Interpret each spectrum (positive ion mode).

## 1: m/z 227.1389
68.050 | 2 [C4H6N+]
69.070 | 2 [C5H9+]
70.065 | 7 [C4H8N+]
72.081 | 2 [C4H10N+]
84.081 | 2 [C5H10N+]
86.060 | 7
86.096 | 100 [C5H12N+]
87.100 | 5
90.977 | 3
91.889 | 3
100.112 | 1
114.055 | 16 [C5H8NO2+]
116.071 | 7 [C5H10NO2+]
129.102 | 2 [C6H13N2O+ loss of C5H6O2]
136.112 | 3
137.108 | 1 [C8H13N2+ loss of C3H6O3]
141.102 | 1
149.107 | 2
153.139 | 2
163.940 | 1
169.097 | 1
191.118 | 4
199.144 | 7
202.002 | 1
209.129 | 4 [C11H17N2O2+ loss of H2O]
211.108 | 2
227.139 | 63 [C11H19N2O3+ (precursor)]
Which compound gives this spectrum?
Level 3: related to the [M+H]+ ion of Leu-Glu, CC(C)CC(N)C(=O)NC(CCC(=O)O)C(=O)O, with -H2O2 (-34.0055 Da). That gives C11H18N2O3 ([M+H]+). Treat the relationship as a lead only. RT 109 s.

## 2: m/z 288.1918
69.070 | 2
70.065 | 6 [C4H8N+]
72.081 | 12 [C4H10N+]
75.055 | 17 [C2H7N2O+]
84.045 | 2
84.081 | 3
86.096 | 32 [C5H12N+]
87.100 | 2
90.977 | 2
116.071 | 4
117.074 | 2
118.086 | 8 [C5H12NO2+]
120.081 | 2
128.108 | 1
129.012 | 1
129.102 | 4 [C6H13N2O+]
130.087 | 2
136.076 | 1
143.118 | 100 [C7H15N2O+]
144.121 | 9
148.061 | 1
171.059 | 2
171.113 | 16 [C8H15N2O2+]
172.116 | 3
199.054 | 6
208.883 | 1
243.080 | 1
What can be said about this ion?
Likely formula C13H25N3O4 ([M+H]+, ion C13H26N3O4+). RT 113 s.
Candidates for C13H25N3O4 [M+H]+, with the chance of each: Gly-Ile-Val, CCC(C)C(NC(=O)CN)C(=O)NC(C(=O)O)C(C)C, p=23%; Gly-Leu-Val, CC(C)CC(NC(=O)CN)C(=O)NC(C(=O)O)C(C)C, p=7%; something else, p=70%

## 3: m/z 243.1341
69.070 | 5 [C5H9+]
70.065 | 8 [C4H8N+]
72.081 | 1
84.044 | 28 [C4H6NO+]
84.081 | 4
85.048 | 1
86.096 | 100 [C5H12N+]
87.100 | 4
91.890 | 2
94.935 | 1
102.055 | 1
105.070 | 1
113.071 | 2
114.091 | 1
116.071 | 1
129.066 | 22 [C5H9N2O2+]
129.102 | 5 [C6H13N2O+]
130.065 | 65 [C9H8N+]
131.069 | 4
132.081 | 1
132.102 | 1
141.066 | 4 [C6H9N2O2+]
169.134 | 2
170.060 | 1
197.129 | 51 [C10H17N2O2+ loss of CH2O2]
198.132 | 4
225.123 | 18 [C11H17N2O3+ loss of H2O]
226.127 | 2
243.134 | 4 [C11H19N2O4+ (precursor)]
Annotation?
Likely formula C11H18N2O4 ([M+H]+, ion C11H19N2O4+). Class: Carboxylic acids and derivatives. RT 118 s.
Candidates for C11H18N2O4 [M+H]+, with the chance of each: 3-(5-butan-2-yl-3,6-dioxopiperazin-2-yl)propanoic acid, CCC(C)C1NC(=O)C(CCC(=O)O)NC1=O, p=7%; PyroglutamylIsoleucine, CCC(C)C(NC(=O)C1CCC(=O)N1)C(=O)O, p=6%; Pyroglutamylleucine, CC(C)CC(NC(=O)C1CCC(=O)N1)C(=O)O, p=5%; something else, p=82%

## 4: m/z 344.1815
56.050 | 6 [C3H6N+]
70.029 | 4 [C3H4NO+]
70.065 | 47 [C4H8N+]
72.081 | 24 [C4H10N+]
74.060 | 21 [C3H8NO+]
82.065 | 5 [C5H8N+]
84.044 | 13 [C4H6NO+]
84.081 | 21 [C5H10N+]
86.096 | 100 [C5H12N+]
87.100 | 3
88.039 | 4 [C3H6NO2+]
102.055 | 18 [C4H8NO2+]
110.071 | 9 [C5H8N3+]
116.071 | 76 [C5H10NO2+]
117.074 | 4
120.066 | 50 [C4H10NO3+]
121.069 | 3
129.066 | 4
129.102 | 24 [C6H13N2O+]
130.050 | 4
132.102 | 6 [C6H14NO2+]
136.076 | 30 [C8H10NO+]
141.102 | 6 [C7H13N2O+]
153.102 | 3
155.118 | 6 [C8H15N2O+]
181.097 | 3
183.113 | 6 [C9H15N2O2+]
195.040 | 5
197.129 | 14 [C10H17N2O2+]
200.140 | 13 [C9H18N3O2+]
201.124 | 23 [C9H17N2O3+]
213.051 | 4
215.139 | 5 [C10H19N2O3+]
229.119 | 3
298.140 | 3
326.170 | 9 [C15H24N3O5+ loss of H2O]
Best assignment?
The ion is C15H26N3O6+. RT 122 s.

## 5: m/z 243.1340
84.044 | 67 [C4H6NO+]
85.048 | 3
86.096 | 100 [C5H12N+]
87.100 | 5
113.071 | 2
129.066 | 8 [C5H9N2O2+]
132.102 | 67 [C6H14NO2+]
133.105 | 5
141.066 | 8
152.107 | 1 [C9H14NO+ loss of C2H5NO3]
197.129 | 52 [C10H17N2O2+ loss of CH2O2]
198.132 | 6
225.123 | 3 [C11H17N2O3+ loss of H2O]
243.134 | 11 [C11H19N2O4+ (precursor)]
Best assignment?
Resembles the [M+H]+ spectrum of Pyroglutamylvaline (CC(C)C(NC(=O)C1CCC(=O)N1)C(=O)O, m/z 229.1183); the precursor differs by +CH2. So [M+H]+ of C11H18N2O4. Suggests one more CH2 (methylated form or homolog). Treat the relationship as a lead only. RT 141 s.

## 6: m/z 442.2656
69.070 | 3
70.065 | 27 [C4H8N+]
72.081 | 20 [C4H10N+]
74.060 | 2
75.055 | 6 [C2H7N2O+]
84.045 | 2
84.081 | 7 [C5H10N+]
86.096 | 100 [C5H12N+]
87.100 | 6
102.055 | 2
110.071 | 5 [C5H8N3+]
116.071 | 28 [C5H10NO2+]
117.074 | 2
120.066 | 2
120.081 | 7 [C8H10N+]
127.087 | 4
129.102 | 37 [C6H13N2O+]
130.106 | 2
132.103 | 2
136.076 | 5 [C8H10NO+]
143.118 | 49 [C7H15N2O+]
144.121 | 4
155.082 | 3
157.097 | 25 [C7H13N2O2+]
169.097 | 3
171.113 | 2
197.165 | 3
214.119 | 31 [C9H16N3O3+]
215.122 | 4
225.160 | 2
229.154 | 4 [C11H21N2O3+]
281.197 | 4
299.208 | 28 [C14H27N4O3+]
300.211 | 4
327.202 | 11 [C15H27N4O4+]
328.207 | 2
What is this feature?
Likely formula C20H35N5O6 ([M+H]+, ion C20H36N5O6+). RT 152 s.

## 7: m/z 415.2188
60.045 | 25 [C2H6NO+]
70.065 | 22 [C4H8N+]
72.081 | 21 [C4H10N+]
84.044 | 5 [C4H6NO+]
84.081 | 9 [C5H10N+]
86.096 | 100 [C5H12N+]
87.100 | 4
91.889 | 8
110.071 | 5 [C5H8N3+]
116.071 | 23 [C5H10NO2+]
120.081 | 10 [C8H10N+]
127.087 | 16 [C6H11N2O+]
129.102 | 8 [C6H13N2O+]
132.102 | 24 [C6H14NO2+]
136.076 | 6 [C8H10NO+]
143.118 | 6 [C7H15N2O+]
155.082 | 7 [C7H11N2O2+]
159.113 | 5 [C7H15N2O2+]
171.077 | 5 [C7H11N2O3+]
171.113 | 4 [C8H15N2O2+]
173.129 | 5 [C8H17N2O2+]
187.108 | 7 [C8H15N2O3+]
197.092 | 33 [C9H13N2O3+]
197.129 | 4
201.124 | 4 [C9H17N2O3+]
219.134 | 10 [C9H19N2O4+]
223.108 | 7 [C11H15N2O3+]
238.119 | 10 [C11H16N3O3+]
256.129 | 11 [C11H18N3O4+]
268.127 | 4
274.118 | 6
284.124 | 15 [C12H18N3O5+]
302.171 | 4
351.202 | 17 [C17H27N4O4+ loss of CH2O2 + H2O]
352.206 | 4
397.207 | 12 [C18H29N4O6+ loss of H2O]
Identity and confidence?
Likely formula C18H30N4O7 ([M+H]+, ion C18H31N4O7+). RT 157 s.

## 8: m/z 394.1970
70.065 | 7 [C4H8N+]
72.031 | 3
72.081 | 6 [C4H10N+]
84.081 | 6 [C5H10N+]
86.097 | 59 [C5H12N+]
87.100 | 3
89.861 | 3
91.888 | 4
91.891 | 3
93.919 | 3
100.040 | 3
120.081 | 49 [C8H10N+]
129.103 | 3
130.066 | 8 [C9H8N+]
136.076 | 6 [C8H10NO+]
141.103 | 7 [C7H13N2O+]
155.118 | 3
156.102 | 5 [C8H14NO2+]
160.849 | 3
165.054 | 4
166.086 | 17 [C9H12NO2+]
183.114 | 6 [C9H15N2O2+]
201.124 | 100 [C9H17N2O3+]
202.127 | 11
229.118 | 12 [C10H17N2O4+]
235.108 | 29 [C12H15N2O3+]
236.112 | 4
240.914 | 3
318.860 | 3
351.287 | 3
352.706 | 3
394.193 | 3 [C19H28N3O6+ (precursor)]
What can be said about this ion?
Likely formula C19H27N3O6 ([M+H]+, ion C19H28N3O6+). Class: Polypeptides. RT 172 s.
Candidates for C19H27N3O6 [M+H]+, with the chance of each: Asp-Ile-Phe, CCC(C)C(NC(=O)C(N)CC(=O)O)C(=O)NC(Cc1ccccc1)C(=O)O, p=52%; Asp-Leu-Phe, CC(C)CC(NC(=O)C(N)CC(=O)O)C(=O)NC(Cc1ccccc1)C(=O)O, p=7%; something else, p=41%

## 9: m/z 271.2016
73.084 | 6
86.097 | 44 [C5H12N+]
87.069 | 6
91.889 | 11
96.873 | 6
103.931 | 7
111.121 | 8
112.109 | 8
112.112 | 45 [C7H14N+]
130.142 | 7
135.003 | 12
158.118 | 100 [C8H16NO2+]
176.832 | 7
222.070 | 7
224.865 | 7
268.704 | 7
Annotation?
Likely formula C14H26N2O3 ([M+H]+, ion C14H27N2O3+). Class: Carboxylic acids and derivatives. RT 179 s.

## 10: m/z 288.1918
60.061 | 3
86.096 | 100 [C5H12N+]
87.100 | 6
90.977 | 38
129.102 | 62 [C6H13N2O+]
132.102 | 10 [C6H14NO2+]
157.097 | 14 [C7H13N2O2+]
220.935 | 12
245.186 | 20 [C12H25N2O3+ loss of HNCO]
248.901 | 4
Best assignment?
Likely formula C13H25N3O4 ([M+H]+, ion C13H26N3O4+). Class: Carboxylic acids and derivatives. RT 186 s.
Candidates for C13H25N3O4 [M+H]+, with the chance of each: CCC(C)C(NC(=O)C(CC(C)C)NC(N)=O)C(=O)O, p=10%; CCC(C)C(NC(N)=O)C(=O)NC(CC(C)C)C(=O)O, p=4%; something else, p=86%

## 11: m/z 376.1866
69.070 | 2
72.081 | 4
76.964 | 2
85.040 | 4 [C3H5N2O+]
86.096 | 24 [C5H12N+]
104.029 | 2
113.107 | 4 [C6H13N2+]
116.071 | 2
120.081 | 100 [C8H10N+]
121.084 | 8
132.102 | 4 [C6H14NO2+]
141.102 | 51 [C7H13N2O+]
142.106 | 2
166.086 | 29 [C9H12NO2+]
167.090 | 3
169.097 | 5 [C8H13N2O2+]
203.082 | 8 [C11H11N2O2+]
211.108 | 48 [C10H15N2O3+]
212.112 | 4
245.092 | 9 [C13H13N2O3+]
246.095 | 3
Identity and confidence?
Likely formula C19H25N3O5 ([M+H]+, ion C19H26N3O5+). Class: Carboxylic acids and derivatives. RT 188 s.
Candidates for C19H25N3O5 [M+H]+, with the chance of each: CC(C)CC1NC(=O)C(CC(=O)NC(Cc2ccccc2)C(=O)O)NC1=O (in silico), p=22%; something else, p=78%

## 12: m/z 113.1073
55.055 | 5 [C4H7+ loss of C2H6N2]
56.050 | 7 [C3H6N+ loss of C3H7N]
58.066 | 14 [C3H8N+ loss of C3H5N]
62.024 | 2
68.050 | 9 [C4H6N+ loss of C2H7N]
69.045 | 3
69.070 | 2
70.029 | 2
70.065 | 97 [C4H8N+ loss of C2H5N]
71.029 | 71
71.069 | 4
72.081 | 30 [C4H10N+ loss of C2H3N]
72.937 | 20
79.054 | 6
80.034 | 16
81.057 | 3
83.060 | 2
85.076 | 15 [C4H9N2+ loss of C2H4]
86.060 | 5
86.071 | 3
90.948 | 9
94.065 | 4
96.044 | 2
96.081 | 100 [C6H10N+ loss of NH3]
97.001 | 2
97.084 | 5
100.024 | 4
104.082 | 2
109.842 | 2
113.107 | 51 [C6H13N2+ (precursor)]
Identity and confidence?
The ion is C6H13N2+. RT 207 s.

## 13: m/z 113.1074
54.034 | 2
55.055 | 5 [C4H7+ loss of C2H6N2]
56.050 | 5 [C3H6N+ loss of C3H7N]
58.066 | 13 [C3H8N+ loss of C3H5N]
62.024 | 5
66.990 | 1
68.050 | 10 [C4H6N+ loss of C2H7N]
69.070 | 2
70.065 | 99 [C4H8N+ loss of C2H5N]
71.029 | 90
71.069 | 5
72.032 | 2
72.081 | 29 [C4H10N+ loss of C2H3N]
72.937 | 14
74.097 | 2
79.055 | 5
80.035 | 18
81.058 | 3
84.081 | 2
85.076 | 16 [C4H9N2+ loss of C2H4]
86.060 | 4
90.948 | 6
94.065 | 4
96.045 | 3
96.081 | 100 [C6H10N+ loss of NH3]
97.084 | 5
100.025 | 8
101.901 | 2
104.082 | 2
108.145 | 2
113.107 | 47 [C6H13N2+ (precursor)]
Annotation?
Likely formula C6H12N2 ([M+H]+, ion C6H13N2+). RT 227 s.

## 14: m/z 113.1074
53.039 | 2
55.055 | 6 [C4H7+ loss of C2H6N2]
56.050 | 7 [C3H6N+ loss of C3H7N]
58.066 | 16 [C3H8N+ loss of C3H5N]
58.963 | 1
59.901 | 2
62.024 | 3
68.050 | 9 [C4H6N+ loss of C2H7N]
69.034 | 2
69.045 | 2
69.070 | 4
70.065 | 98 [C4H8N+ loss of C2H5N]
71.029 | 97
71.069 | 3
72.081 | 29 [C4H10N+ loss of C2H3N]
72.937 | 15
74.097 | 2
79.054 | 7
80.035 | 20
81.057 | 5
82.014 | 3
85.076 | 14 [C4H9N2+ loss of C2H4]
86.060 | 7
90.948 | 5
94.065 | 3
95.049 | 2
96.044 | 3
96.081 | 100 [C6H10N+ loss of NH3]
97.084 | 7
100.024 | 6
113.107 | 52 [C6H13N2+ (precursor)]
Which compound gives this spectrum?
Likely formula C6H12N2 ([M+H]+, ion C6H13N2+). RT 238 s.

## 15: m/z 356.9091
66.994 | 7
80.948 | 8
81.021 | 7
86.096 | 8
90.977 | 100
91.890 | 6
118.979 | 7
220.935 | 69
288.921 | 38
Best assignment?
No annotation. RT 242 s.

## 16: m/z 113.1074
55.055 | 5 [C4H7+ loss of C2H6N2]
56.050 | 7 [C3H6N+ loss of C3H7N]
58.066 | 18 [C3H8N+ loss of C3H5N]
62.024 | 4
68.050 | 10 [C4H6N+ loss of C2H7N]
69.045 | 2
69.070 | 3
70.065 | 100 [C4H8N+ loss of C2H5N]
71.029 | 83
71.049 | 2
71.069 | 6
72.081 | 33 [C4H10N+ loss of C2H3N]
72.937 | 13
74.097 | 3
79.054 | 6
80.035 | 19
81.057 | 3
82.014 | 5
85.076 | 10 [C4H9N2+ loss of C2H4]
86.060 | 3
86.071 | 2
90.948 | 7
91.001 | 3
94.065 | 3
95.060 | 2
96.081 | 95 [C6H10N+ loss of NH3]
97.065 | 2
97.084 | 6
100.024 | 4
103.942 | 2
108.075 | 2
113.107 | 51 [C6H13N2+ (precursor)]
Annotation?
The ion is C6H13N2+. RT 248 s.

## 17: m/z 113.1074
55.055 | 4 [C4H7+ loss of C2H6N2]
56.050 | 5 [C3H6N+ loss of C3H7N]
58.066 | 23 [C3H8N+ loss of C3H5N]
62.024 | 4
64.905 | 2
68.050 | 9 [C4H6N+ loss of C2H7N]
69.045 | 2
69.070 | 2
70.029 | 3
70.065 | 100 [C4H8N+ loss of C2H5N]
71.029 | 99
71.069 | 4
72.081 | 40 [C4H10N+ loss of C2H3N]
72.937 | 8
74.097 | 4 [C4H12N+ loss of C2HN]
79.054 | 9
80.034 | 23
81.057 | 4
82.014 | 3
85.076 | 13 [C4H9N2+ loss of C2H4]
86.060 | 7
86.096 | 2
90.948 | 3
94.065 | 2
95.049 | 2
95.060 | 3
96.081 | 92 [C6H10N+ loss of NH3]
97.084 | 4
98.034 | 2
100.024 | 10
104.082 | 2
111.092 | 3
113.107 | 58 [C6H13N2+ (precursor)]
Which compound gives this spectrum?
The ion is C6H13N2+. RT 259 s.

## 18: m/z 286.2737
57.070 | 10 [C4H9+]
66.954 | 5
71.086 | 10 [C5H11+]
80.948 | 12
82.945 | 29
85.101 | 9 [C6H13+]
90.055 | 100 [C3H8NO2+]
90.977 | 8
129.144 | 6
177.058 | 7
223.277 | 7
264.871 | 6
272.856 | 7
286.274 | 23 [C17H36NO2+ (precursor)]
Which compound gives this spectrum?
Likely formula C17H35NO2 ([M+H]+, ion C17H36NO2+). Class: Carboxylic acids and derivatives. RT 304 s.

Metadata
Organism: Prevotella disiens
Mass spectrometer: Q Exactive
Preparation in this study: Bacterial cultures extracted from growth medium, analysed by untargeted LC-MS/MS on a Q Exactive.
Run details: material: bacterial culture; time: 72 h; treatment: no bile acids (control); strain: G000613345 | Prevotella disiens A022
Dataset: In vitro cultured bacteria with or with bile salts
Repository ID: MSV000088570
